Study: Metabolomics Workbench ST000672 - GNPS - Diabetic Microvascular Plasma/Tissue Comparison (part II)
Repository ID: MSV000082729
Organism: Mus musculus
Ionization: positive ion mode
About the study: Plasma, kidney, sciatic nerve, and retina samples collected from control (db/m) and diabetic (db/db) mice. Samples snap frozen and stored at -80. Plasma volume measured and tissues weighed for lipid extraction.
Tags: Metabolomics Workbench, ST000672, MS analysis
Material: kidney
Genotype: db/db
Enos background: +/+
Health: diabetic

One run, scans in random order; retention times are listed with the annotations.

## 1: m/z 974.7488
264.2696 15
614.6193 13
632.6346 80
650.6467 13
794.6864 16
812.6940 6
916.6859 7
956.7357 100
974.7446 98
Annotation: C54H103NO13, seen as [M+H]+: Hex2Cer 18:1;O2/24:0. Retention time: 8.1 min.
Peaks: 974.7446 precursor; 794.6864 C48H92NO7+ (loss of C6H12O6); 264.2696 C18H34N+

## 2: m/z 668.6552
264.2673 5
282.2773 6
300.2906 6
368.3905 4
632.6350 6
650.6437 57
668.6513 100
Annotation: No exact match. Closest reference: Cer 42:0;O2 ([M+H]+ 652.6602), shifted by +15.9949 (+O). (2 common, 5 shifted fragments) Ion C42H86NO4+, neutral C42H85NO4. Probably an extra oxygen (hydroxylated or oxidized form); the site is not known. Treat the relationship as a lead only. Retention time: 8.1 min.
Peaks: 668.6513 precursor; 650.6437 C42H84NO3+ (loss of H2O); 632.6350 C42H82NO2+ (loss of 2 H2O); 368.3905 C24H50NO+; 300.2906 C18H38NO2+

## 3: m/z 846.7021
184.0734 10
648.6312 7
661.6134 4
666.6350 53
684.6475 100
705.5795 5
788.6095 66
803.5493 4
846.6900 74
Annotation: Composition C48H96NO10+; not identified further. (p = 0.99). Retention time: 8.1 min.
Peaks: 684.6475 C46H84O3+•; 666.6350 C46H82O2+•; 648.6312 C42H82NO3+ (loss of C6H14O7); 184.0734 C9H12O4+•

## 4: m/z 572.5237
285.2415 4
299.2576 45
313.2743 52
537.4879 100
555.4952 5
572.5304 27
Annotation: Head-group and chain ions give diacylglycerol: DG 15:0_16:0, C34H66O5, [M+NH4]+. Retention time: 7.6 min.
Peaks: 572.5304 precursor; 537.4879 C34H65O4+ (loss of H2O + NH3); 313.2743 C19H37O3+; 299.2576 C18H35O3+; 285.2415 C17H33O3+

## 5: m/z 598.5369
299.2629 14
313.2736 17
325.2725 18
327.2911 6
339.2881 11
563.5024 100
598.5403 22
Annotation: Likely formula C36H68O5 ([M+NH4]+, ion C36H72NO5+). Class: Glycerolipids. (p = 1.00). Retention time: 7.7 min.
Peaks: 598.5403 precursor; 563.5024 C36H67O4+ (loss of H2O + NH3); 327.2911 C20H39O3+; 313.2736 C19H37O3+; 299.2629 C21H33N+•

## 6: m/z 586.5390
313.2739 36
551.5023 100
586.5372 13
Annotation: Likely formula C35H68O5 ([M+NH4]+, ion C35H72NO5+). (p = 0.99). Retention time: 7.9 min.
Peaks: 586.5372 precursor; 551.5023 C35H67O4+ (loss of H2O + NH3); 313.2739 C19H37O3+

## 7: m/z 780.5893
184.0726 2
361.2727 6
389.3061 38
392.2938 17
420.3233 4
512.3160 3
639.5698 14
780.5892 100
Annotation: Composition C45H83NO7P+; not identified further. (p = 1.00). Retention time: 7.7 min.
Peaks: 780.5892 precursor; 639.5698 C43H75O3+ (loss of C2H8NO4P); 512.3160 C27H47NO6P+; 420.3233 C22H47NO4P+; 389.3061 C25H41O3+; 361.2727 C23H37O3+

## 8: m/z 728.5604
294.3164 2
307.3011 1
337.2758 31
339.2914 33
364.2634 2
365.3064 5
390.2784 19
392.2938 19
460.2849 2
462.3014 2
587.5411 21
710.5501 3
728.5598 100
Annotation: [M+H]+ of PE O-36:3, C41H78NO7P. (p = 0.95). Retention time: 7.3 min.
Peaks: 728.5598 precursor; 710.5501 C41H77NO6P+ (loss of H2O); 587.5411 C39H71O3+ (loss of C2H8NO4P); 462.3014 C23H45NO6P+; 460.2849 C23H43NO6P+; 365.3064 C23H41O3+; 339.2914 C21H39O3+; 337.2758 C21H37O3+; 307.3011 C21H39O+; 294.3164 C20H40N+

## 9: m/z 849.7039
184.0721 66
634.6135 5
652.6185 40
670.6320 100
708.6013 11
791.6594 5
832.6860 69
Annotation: [M+NH4]+ of PC 39:0, C47H94NO8P. (p = 0.92). Retention time: 7.8 min.
Peaks: 832.6860 C47H95NO8P+ (loss of NH3); 791.6594 C45H92O8P+ (loss of C2H6N2); 634.6135 C41H80NO3+

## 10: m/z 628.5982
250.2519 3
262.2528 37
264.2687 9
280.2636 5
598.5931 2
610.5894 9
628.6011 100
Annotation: Likely formula C42H79NO3 ([M+H-H2O]+, ion C42H78NO2+). (p = 0.98). Retention time: 8.0 min.
Peaks: 628.6011 precursor; 598.5931 C41H76NO+ (loss of CH2O); 280.2636 C18H34NO+; 264.2687 C18H34N+; 262.2528 C18H32N+

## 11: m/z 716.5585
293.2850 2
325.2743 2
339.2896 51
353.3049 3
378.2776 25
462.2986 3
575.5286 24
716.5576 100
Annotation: Composition C40H79NO7P+; not identified further. (p = 1.00). Retention time: 7.4 min.
Peaks: 716.5576 precursor; 462.2986 C23H45NO6P+; 378.2776 C19H41NO4P+; 353.3049 C22H41O3+; 339.2896 C21H39O3+; 325.2743 C20H37O3+; 293.2850 C20H37O+

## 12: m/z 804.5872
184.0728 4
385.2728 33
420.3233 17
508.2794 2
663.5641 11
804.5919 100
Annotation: Composition C47H83NO7P+; not identified further. (p = 0.95). Retention time: 7.8 min.
Peaks: 804.5919 precursor; 420.3233 C22H47NO4P+; 184.0728 C5H15NO4P+

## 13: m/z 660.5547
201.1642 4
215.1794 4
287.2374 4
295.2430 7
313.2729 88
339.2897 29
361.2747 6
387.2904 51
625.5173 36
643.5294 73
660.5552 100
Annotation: DG 16:0_22:5, C41H70O5, [M+NH4]+; diacylglycerol by its class-specific fragments. Retention time: 7.6 min.
Peaks: 660.5552 precursor; 643.5294 C41H71O5+ (loss of NH3); 625.5173 C41H69O4+ (loss of H2O + NH3); 387.2904 C25H39O3+; 361.2747 C23H37O3+; 339.2897 C21H39O3+; 313.2729 C19H37O3+; 295.2430 C22H31+; 287.2374 C20H31O+; 215.1794 C16H23+; 201.1642 C15H21+

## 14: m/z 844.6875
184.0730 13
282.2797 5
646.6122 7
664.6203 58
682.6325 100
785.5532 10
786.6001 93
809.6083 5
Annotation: Likely formula C48H93NO10 ([M+H]+, ion C48H94NO10+). (p = 0.97). Retention time: 7.6 min.
Peaks: 682.6325 C42H84NO5+ (loss of C6H10O5); 664.6203 C46H80O2+•; 646.6122 C42H80NO3+ (loss of C6H14O7); 282.2797 C18H36NO+; 184.0730 C9H12O4+•

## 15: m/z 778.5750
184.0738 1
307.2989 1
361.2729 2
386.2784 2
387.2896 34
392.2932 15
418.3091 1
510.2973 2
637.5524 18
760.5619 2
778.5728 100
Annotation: Likely formula C45H80NO7P ([M+H]+, ion C45H81NO7P+). (p = 0.99). Retention time: 7.4 min.
Peaks: 778.5728 precursor; 760.5619 C45H79NO6P+ (loss of H2O); 510.2973 C27H45NO6P+; 392.2932 C20H43NO4P+; 387.2896 C25H39O3+; 361.2729 C23H37O3+; 307.2989 C21H39O+; 184.0738 C5H15NO4P+
